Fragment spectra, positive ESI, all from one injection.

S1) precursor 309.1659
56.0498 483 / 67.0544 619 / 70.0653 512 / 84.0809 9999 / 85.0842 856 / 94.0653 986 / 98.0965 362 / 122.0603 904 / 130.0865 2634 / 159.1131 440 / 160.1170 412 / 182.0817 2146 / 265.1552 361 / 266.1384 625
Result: C12H25N2O7+; most likely C12H24N2O7 as [M+H]+. No structure assigned. RT 21.4 min. Collision energy 53.
Annotated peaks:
  m/z 56.0498 C3H6N+
  m/z 67.0544 C5H7+
  m/z 70.0653 C4H8N+
  m/z 84.0809 C5H10N+
  m/z 94.0653 C6H8N+
  m/z 122.0603 C7H8NO+ (loss of C5H17NO6)
  m/z 130.0865 C6H12NO2+ (loss of C6H13NO5)
  m/z 159.1131 C7H15N2O2+ (loss of C5H10O5)
  m/z 182.0817 C9H12NO3+ (loss of C3H13NO4)
Chance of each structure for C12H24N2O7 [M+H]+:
  46% fructosyl-lysine, NC(CCCCNCC(=O)C(O)C(O)C(O)CO)C(=O)O
  6% NCCCCC(NCC1(O)OCC(O)C(O)C1O)C(=O)O
  4% NC(CCCCNC1OC(CO)C(O)C(O)C1O)C(=O)O
  4% NC(CCCCNCC1(O)OCC(O)C(O)C1O)C(=O)O
  3% e-Fructoselysine, NC(CCCCNCC1(O)OC(CO)C(O)C1O)C(=O)O
  37% none of these

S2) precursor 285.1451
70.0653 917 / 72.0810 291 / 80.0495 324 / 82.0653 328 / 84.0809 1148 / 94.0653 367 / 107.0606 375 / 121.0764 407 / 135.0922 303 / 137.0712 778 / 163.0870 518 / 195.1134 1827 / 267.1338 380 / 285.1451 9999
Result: The ion is C13H21N2O5+. RT 21.4 min. Collision energy 53.
Annotated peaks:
  m/z 70.0653 C4H8N+
  m/z 72.0810 C4H10N+
  m/z 80.0495 C5H6N+
  m/z 82.0653 C5H8N+
  m/z 84.0809 C5H10N+
  m/z 94.0653 C6H8N+ (loss of C7H13NO5)
  m/z 107.0606 C6H7N2+ (loss of C7H14O5)
  m/z 121.0764 C7H9N2+ (loss of C6H12O5)
  m/z 135.0922 C8H11N2+ (loss of C5H10O5)
  m/z 137.0712 C7H9N2O+ (loss of C6H12O4)
  m/z 163.0870 C9H11N2O+ (loss of C4H10O4)
  m/z 195.1134 C10H15N2O2+ (loss of C3H6O3)
  m/z 267.1338 C13H19N2O4+ (loss of H2O)
  m/z 285.1451 precursor

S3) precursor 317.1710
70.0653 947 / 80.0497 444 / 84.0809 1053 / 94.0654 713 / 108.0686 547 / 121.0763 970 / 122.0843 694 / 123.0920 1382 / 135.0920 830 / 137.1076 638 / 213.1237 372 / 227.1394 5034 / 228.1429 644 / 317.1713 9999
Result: Best ion formula, uncertain: C14H25N2O6+. RT 21.4 min. Collision energy 53.
Annotated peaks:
  m/z 70.0653 C4H8N+
  m/z 80.0497 C5H6N+
  m/z 84.0809 C5H10N+
  m/z 94.0654 C6H8N+
  m/z 108.0686 C6H8N2+•
  m/z 121.0763 C7H9N2+ (loss of C7H16O6)
  m/z 122.0843 C7H10N2+•
  m/z 123.0920 C7H11N2+ (loss of C7H14O6)
  m/z 135.0920 C8H11N2+ (loss of C6H14O6)
  m/z 137.1076 C8H13N2+ (loss of C6H12O6)
  m/z 213.1237 C10H17N2O3+ (loss of C4H8O3)
  m/z 227.1394 C11H19N2O3+ (loss of C3H6O3)
  m/z 317.1713 precursor

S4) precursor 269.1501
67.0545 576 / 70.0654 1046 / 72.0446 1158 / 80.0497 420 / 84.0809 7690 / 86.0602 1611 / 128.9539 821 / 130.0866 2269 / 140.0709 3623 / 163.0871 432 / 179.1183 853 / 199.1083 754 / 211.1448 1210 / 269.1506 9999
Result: The ion is C13H21N2O4+. RT 21.4 min. Collision energy 53.
Annotated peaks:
  m/z 67.0545 C5H7+
  m/z 70.0654 C4H8N+ (loss of C9H13NO4)
  m/z 72.0446 C3H6NO+ (loss of C10H15NO3)
  m/z 80.0497 C5H6N+ (loss of C8H15NO4)
  m/z 84.0809 C5H10N+ (loss of C8H11NO4)
  m/z 86.0602 C4H8NO+ (loss of C9H13NO3)
  m/z 130.0866 C6H12NO2+ (loss of C7H9NO2)
  m/z 140.0709 C7H10NO2+ (loss of C6H11NO2)
  m/z 163.0871 C9H11N2O+ (loss of C4H10O3)
  m/z 179.1183 C10H15N2O+ (loss of C3H6O3)
  m/z 199.1083 C9H15N2O3+ (loss of C4H6O)
  m/z 211.1448 C11H19N2O2+ (loss of C2H2O2)
  m/z 269.1506 precursor

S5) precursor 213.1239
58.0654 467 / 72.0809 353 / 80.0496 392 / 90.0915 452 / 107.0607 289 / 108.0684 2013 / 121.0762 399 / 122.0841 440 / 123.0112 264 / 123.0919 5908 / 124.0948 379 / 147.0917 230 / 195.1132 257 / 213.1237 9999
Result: The ion is C10H17N2O3+. RT 21.4 min. Collision energy 53.
Annotated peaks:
  m/z 58.0654 C3H8N+ (loss of C7H9NO3)
  m/z 72.0809 C4H10N+ (loss of C6H7NO3)
  m/z 80.0496 C5H6N+ (loss of C5H11NO3)
  m/z 90.0915 C4H12NO+ (loss of C6H5NO2)
  m/z 107.0607 C6H7N2+ (loss of C4H10O3)
  m/z 108.0684 C6H8N2+•
  m/z 121.0762 C7H9N2+ (loss of C3H8O3)
  m/z 123.0919 C7H11N2+ (loss of C3H6O3)
  m/z 195.1132 C10H15N2O2+ (loss of H2O)
  m/z 213.1237 precursor

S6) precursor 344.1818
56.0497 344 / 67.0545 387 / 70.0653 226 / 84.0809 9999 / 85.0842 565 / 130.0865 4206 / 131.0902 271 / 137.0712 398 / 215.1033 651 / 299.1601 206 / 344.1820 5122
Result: Best ion formula, uncertain: C15H26N3O6+. RT 21.4 min. Collision energy 53.
Annotated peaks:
  m/z 84.0809 C5H10N+
  m/z 130.0865 C6H12NO2+
  m/z 215.1033 C9H15N2O4+ (loss of C6H11NO2)
  m/z 344.1820 precursor

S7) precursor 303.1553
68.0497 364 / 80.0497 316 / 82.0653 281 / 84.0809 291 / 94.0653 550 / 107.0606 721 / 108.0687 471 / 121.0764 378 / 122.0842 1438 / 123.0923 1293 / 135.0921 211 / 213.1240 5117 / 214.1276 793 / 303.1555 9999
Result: Best ion formula, uncertain: C13H23N2O6+. RT 21.4 min. Collision energy 53.
Annotated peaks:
  m/z 68.0497 C4H6N+
  m/z 80.0497 C5H6N+
  m/z 82.0653 C5H8N+
  m/z 84.0809 C5H10N+
  m/z 94.0653 C6H8N+
  m/z 107.0606 C6H7N2+ (loss of C7H16O6)
  m/z 121.0764 C7H9N2+ (loss of C6H14O6)
  m/z 122.0842 C7H10N2+•
  m/z 123.0923 C7H11N2+ (loss of C6H12O6)
  m/z 135.0921 C8H11N2+ (loss of C5H12O6)
  m/z 213.1240 C10H17N2O3+ (loss of C3H6O3)
  m/z 303.1555 precursor

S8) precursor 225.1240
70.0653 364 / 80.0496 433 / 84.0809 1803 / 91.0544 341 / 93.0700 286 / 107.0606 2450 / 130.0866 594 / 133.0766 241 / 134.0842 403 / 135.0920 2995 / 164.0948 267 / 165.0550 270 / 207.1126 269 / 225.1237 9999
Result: C11H17N2O3+; most likely C11H16N2O3 as [M+H]+. No structure assigned. RT 21.4 min. Collision energy 53.
Annotated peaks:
  m/z 70.0653 C4H8N+ (loss of C7H9NO3)
  m/z 80.0496 C5H6N+ (loss of C6H11NO3)
  m/z 84.0809 C5H10N+ (loss of C6H7NO3)
  m/z 91.0544 C7H7+ (loss of C4H10N2O3)
  m/z 93.0700 C7H9+ (loss of C4H8N2O3)
  m/z 107.0606 C6H7N2+ (loss of C5H10O3)
  m/z 130.0866 C6H12NO2+ (loss of C5H5NO)
  m/z 133.0766 C8H9N2+ (loss of C3H8O3)
  m/z 134.0842 C8H10N2+•
  m/z 135.0920 C8H11N2+ (loss of C3H6O3)
  m/z 165.0550 C9H9O3+ (loss of C2H8N2)
  m/z 207.1126 C11H15N2O2+ (loss of H2O)
  m/z 225.1237 precursor

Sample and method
Organism listed for the study: Mus musculus
Mass spectrometer: Thermo Q Exactive Orbitrap
Study design: Germ-free NOD mice were colonized with stool microbiota from human trial participants who did or did not respond to short-chain fatty acid biotherapy. Stool metabolomes of the pups were compared between mice receiving responder and non-responder microbiota.
Run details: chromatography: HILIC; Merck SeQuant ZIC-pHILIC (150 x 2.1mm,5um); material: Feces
Title: Human to mouse microbiota transfer model demonstrates disease-modifying effects of the short-chain fatty acid biotherapy modified microbiota
